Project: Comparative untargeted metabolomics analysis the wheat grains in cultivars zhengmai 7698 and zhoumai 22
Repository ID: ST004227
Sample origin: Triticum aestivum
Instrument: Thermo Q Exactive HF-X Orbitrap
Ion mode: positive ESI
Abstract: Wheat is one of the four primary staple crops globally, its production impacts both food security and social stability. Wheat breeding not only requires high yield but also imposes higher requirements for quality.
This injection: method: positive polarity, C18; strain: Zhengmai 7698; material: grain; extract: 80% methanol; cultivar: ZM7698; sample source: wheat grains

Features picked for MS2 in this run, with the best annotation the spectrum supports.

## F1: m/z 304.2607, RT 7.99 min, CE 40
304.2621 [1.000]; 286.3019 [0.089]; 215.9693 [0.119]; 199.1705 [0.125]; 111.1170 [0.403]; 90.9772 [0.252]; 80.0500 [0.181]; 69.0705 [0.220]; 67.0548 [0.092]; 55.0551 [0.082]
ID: Composition C18H35NNaO+; not identified further. Another ion of the same compound would help confirm this.
Fragment ions: 304.2621: C18H35NNaO+ precursor; 111.1170: C8H15+; 80.0500: C5H6N+; 69.0705: C5H9+; 67.0548: C5H7+; 55.0551: C4H7+

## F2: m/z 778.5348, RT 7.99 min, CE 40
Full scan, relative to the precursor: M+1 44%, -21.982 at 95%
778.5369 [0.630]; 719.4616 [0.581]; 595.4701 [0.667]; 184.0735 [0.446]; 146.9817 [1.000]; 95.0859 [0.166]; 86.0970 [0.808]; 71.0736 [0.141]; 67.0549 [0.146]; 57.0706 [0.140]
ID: Likely formula C42H78NO8P ([M+Na]+, ion C42H78NNaO8P+). Class: Glycerophospholipids.
Fragment ions: 778.5369: C42H78NNaO8P+ precursor; 719.4616: C39H69NaO8P+ (loss of C3H9N); 146.9817: C2H5NaO4P+; 95.0859: C7H11+; 86.0970: C5H12N+; 67.0549: C5H7+; 57.0706: C4H9+

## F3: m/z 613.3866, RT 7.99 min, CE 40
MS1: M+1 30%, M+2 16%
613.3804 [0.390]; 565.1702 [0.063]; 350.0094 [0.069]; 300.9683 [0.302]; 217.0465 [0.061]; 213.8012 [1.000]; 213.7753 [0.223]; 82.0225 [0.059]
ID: Not annotated.
